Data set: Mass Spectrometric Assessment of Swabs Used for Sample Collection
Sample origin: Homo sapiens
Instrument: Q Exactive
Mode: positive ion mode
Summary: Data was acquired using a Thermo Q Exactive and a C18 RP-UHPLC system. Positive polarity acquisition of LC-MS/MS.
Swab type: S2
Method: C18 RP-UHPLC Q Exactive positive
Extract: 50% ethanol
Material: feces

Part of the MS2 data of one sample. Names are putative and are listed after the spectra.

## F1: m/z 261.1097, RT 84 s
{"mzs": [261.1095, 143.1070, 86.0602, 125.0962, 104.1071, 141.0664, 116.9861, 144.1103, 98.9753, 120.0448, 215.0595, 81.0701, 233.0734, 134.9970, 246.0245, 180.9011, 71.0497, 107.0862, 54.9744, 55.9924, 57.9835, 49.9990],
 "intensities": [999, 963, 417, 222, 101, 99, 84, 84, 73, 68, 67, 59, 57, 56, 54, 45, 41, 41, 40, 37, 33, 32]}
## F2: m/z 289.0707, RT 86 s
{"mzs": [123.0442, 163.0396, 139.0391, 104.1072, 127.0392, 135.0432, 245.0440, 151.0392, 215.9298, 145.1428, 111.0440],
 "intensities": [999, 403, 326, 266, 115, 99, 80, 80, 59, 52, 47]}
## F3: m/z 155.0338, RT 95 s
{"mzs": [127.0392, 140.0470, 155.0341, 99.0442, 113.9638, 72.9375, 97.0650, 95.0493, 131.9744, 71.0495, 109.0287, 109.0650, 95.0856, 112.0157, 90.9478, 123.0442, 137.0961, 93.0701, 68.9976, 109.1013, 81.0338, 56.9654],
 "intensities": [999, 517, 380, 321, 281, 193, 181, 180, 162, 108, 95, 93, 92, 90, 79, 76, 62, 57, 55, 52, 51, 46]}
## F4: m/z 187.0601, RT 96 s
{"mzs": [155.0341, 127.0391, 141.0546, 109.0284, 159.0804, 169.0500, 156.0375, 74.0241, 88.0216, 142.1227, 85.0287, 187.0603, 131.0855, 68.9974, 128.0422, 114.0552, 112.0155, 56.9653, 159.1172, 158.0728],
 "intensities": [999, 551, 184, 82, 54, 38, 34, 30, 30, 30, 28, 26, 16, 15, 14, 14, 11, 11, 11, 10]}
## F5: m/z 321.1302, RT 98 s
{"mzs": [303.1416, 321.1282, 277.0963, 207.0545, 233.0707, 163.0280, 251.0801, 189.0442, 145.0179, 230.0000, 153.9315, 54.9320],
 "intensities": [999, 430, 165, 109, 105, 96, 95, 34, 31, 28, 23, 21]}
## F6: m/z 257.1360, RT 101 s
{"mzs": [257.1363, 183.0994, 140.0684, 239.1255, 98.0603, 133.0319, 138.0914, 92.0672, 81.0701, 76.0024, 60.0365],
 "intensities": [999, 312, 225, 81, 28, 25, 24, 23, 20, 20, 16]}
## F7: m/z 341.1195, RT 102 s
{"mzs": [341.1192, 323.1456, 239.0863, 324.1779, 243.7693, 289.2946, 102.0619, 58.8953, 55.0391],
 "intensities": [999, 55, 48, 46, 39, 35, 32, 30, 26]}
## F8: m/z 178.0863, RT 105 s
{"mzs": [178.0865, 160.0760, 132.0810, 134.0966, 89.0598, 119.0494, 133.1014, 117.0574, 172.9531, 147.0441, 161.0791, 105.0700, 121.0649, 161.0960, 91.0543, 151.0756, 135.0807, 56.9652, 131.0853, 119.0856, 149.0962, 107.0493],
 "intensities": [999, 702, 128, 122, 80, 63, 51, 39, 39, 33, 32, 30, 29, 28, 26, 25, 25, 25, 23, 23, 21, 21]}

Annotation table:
F1 (261.1097): Likely formula C13H18O4 ([M+Na]+, ion C13H18NaO4+). This ion alone may not settle the call.
F2 (289.0707): Peaks explained: 163.0396 C9H7O3+, 139.0391 C7H7O3+, 123.0442 C7H7O2+. Likely formula C15H12O6 ([M+H]+, ion C15H13O6+). Confidence 0.94.
Possible structures (probability): O=C1Cc2c(O)cc(O)cc2OC1c1ccc(O)c(O)c1 as [M+H]+ (10%); Leucocyanidin, Oc1cc(O)c2c(c1)OC(c1ccc(O)c(O)c1)C(O)C2O as [M+H-H2O]+ (6%); not listed (84%)
F3 (155.0338): Composition C7H7O4+; not identified further. May be an in-source fragment.
F4 (187.0601): Likely formula C8H10O5 ([M+H]+, ion C8H11O5+).
Possible structures for C8H10O5 [M+H]+ (probability): 5,6-dimethoxybenzene-1,2,4-triol, COc1c(O)cc(O)c(O)c1OC (8%); 3,6-dimethoxybenzene-1,2,4-triol, COc1cc(O)c(OC)c(O)c1O (in silico) (7%); 2,4-dimethoxybenzene-1,3,5-triol, COc1c(O)cc(O)c(OC)c1O (4%); 4R-Talactone B, COC(=O)CC1=C(O)C(=O)OC1C (4%); not listed (77%)
F5 (321.1302): Not annotated.
F6 (257.1360): Fragment formulas: 239.1255 C11H20NaO4+, 183.0994 C8H16NaO3+, 81.0701 C6H9+. Likely formula C11H22O5 ([M+Na]+, ion C11H22NaO5+). Confidence 0.90.
F7 (341.1195): Unassigned.
F8 (178.0863): Fragments: 160.0760 C10H10NO+, 147.0441 C9H7O2+, 134.0966 C9H12N+, 132.0810 C9H10N+, 119.0494 C8H7O+, 105.0700 C8H9+. Likely formula C10H11NO2 ([M+H]+, ion C10H12NO2+). Confidence 0.87.
Possible structures for C10H11NO2 [M+H]+ (probability): CN1CC23CC1C=CC2=CC(=O)O3 (6%); 3-(methylaminomethyl)-3H-2-benzofuran-1-one, CNCC1OC(=O)c2ccccc21 (6%); not listed (88%)
